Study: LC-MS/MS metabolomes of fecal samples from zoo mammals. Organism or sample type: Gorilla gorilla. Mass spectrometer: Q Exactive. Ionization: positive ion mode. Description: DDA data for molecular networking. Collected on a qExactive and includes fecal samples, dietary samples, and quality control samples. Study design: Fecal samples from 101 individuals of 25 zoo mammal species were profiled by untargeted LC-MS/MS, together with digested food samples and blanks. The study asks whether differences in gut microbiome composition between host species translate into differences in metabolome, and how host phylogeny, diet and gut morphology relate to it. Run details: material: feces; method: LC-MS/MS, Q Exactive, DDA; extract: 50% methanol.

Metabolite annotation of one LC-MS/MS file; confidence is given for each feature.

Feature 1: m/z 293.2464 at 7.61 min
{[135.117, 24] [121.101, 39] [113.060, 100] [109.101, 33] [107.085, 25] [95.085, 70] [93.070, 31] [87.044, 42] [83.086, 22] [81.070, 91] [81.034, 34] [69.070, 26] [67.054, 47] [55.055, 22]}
The ion is C19H33O2+.
Possible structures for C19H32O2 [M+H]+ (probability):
1-hydroxynonadeca-2,5,10-trien-4-one, CCCCCCCCC=CCCCC=CC(=O)C=CCO 0.08
not listed 0.92

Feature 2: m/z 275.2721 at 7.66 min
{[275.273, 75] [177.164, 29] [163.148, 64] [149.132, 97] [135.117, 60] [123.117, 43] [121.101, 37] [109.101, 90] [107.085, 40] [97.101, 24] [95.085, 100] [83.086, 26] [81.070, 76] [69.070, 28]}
The ion is C20H35+.

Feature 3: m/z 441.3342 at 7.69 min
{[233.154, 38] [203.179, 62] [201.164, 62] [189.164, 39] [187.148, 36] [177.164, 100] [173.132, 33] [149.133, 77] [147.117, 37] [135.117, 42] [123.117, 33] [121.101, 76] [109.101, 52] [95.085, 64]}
The ion is C29H45O3+.

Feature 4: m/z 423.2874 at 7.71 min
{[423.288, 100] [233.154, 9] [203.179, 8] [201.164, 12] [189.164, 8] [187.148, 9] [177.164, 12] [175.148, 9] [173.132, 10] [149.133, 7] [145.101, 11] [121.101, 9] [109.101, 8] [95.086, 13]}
The ion is C28H39O3+. Class: Prenol lipids.

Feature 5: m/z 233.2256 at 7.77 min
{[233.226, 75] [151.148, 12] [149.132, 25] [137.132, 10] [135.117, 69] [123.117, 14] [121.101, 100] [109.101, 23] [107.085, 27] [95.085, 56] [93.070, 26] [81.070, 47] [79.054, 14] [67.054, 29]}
The ion is C17H29+.

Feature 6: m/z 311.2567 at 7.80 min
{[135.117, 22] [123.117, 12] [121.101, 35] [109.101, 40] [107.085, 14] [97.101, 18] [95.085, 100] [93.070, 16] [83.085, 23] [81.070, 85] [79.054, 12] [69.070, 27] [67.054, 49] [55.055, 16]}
The ion is C19H35O3+. Class: Fatty Acyls.

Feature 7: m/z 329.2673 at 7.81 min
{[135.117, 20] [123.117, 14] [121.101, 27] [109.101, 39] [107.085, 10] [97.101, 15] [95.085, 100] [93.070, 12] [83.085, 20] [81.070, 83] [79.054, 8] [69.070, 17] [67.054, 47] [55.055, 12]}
C19H37O4+; most likely C19H36O4 as [M+H]+. No structure assigned. Class: Fatty Acyls.

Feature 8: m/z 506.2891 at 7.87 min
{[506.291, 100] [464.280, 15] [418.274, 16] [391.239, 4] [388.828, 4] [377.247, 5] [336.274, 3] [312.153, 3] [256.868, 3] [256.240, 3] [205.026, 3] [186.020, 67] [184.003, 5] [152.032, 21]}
C26H45NNaO5S+; most likely C26H45NO5S as [M+Na]+. No structure assigned. Class: Carboxylic acids and derivatives.

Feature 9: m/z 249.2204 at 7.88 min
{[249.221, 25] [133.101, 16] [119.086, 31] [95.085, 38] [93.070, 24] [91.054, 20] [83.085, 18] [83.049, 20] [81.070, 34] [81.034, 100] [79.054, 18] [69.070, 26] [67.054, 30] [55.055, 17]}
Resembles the [M+H-H2O]+ spectrum of FA 18:2 (m/z 263.2369); the precursor differs by -CH2. Ion formula C17H29O+. Treat the relationship as a lead only.

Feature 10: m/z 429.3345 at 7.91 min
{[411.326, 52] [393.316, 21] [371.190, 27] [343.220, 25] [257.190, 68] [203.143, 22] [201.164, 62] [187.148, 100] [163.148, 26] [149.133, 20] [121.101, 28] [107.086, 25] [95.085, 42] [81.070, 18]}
The ion is C28H45O3+.

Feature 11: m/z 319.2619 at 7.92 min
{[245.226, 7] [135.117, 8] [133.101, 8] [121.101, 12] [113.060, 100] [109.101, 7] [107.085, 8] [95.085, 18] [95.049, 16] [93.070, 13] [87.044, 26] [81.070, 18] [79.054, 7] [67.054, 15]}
The ion is C21H35O2+.

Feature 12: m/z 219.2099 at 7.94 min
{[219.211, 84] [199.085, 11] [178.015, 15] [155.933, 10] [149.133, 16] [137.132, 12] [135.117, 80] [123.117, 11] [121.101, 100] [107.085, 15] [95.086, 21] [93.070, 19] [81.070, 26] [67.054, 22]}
The ion is C16H27+.
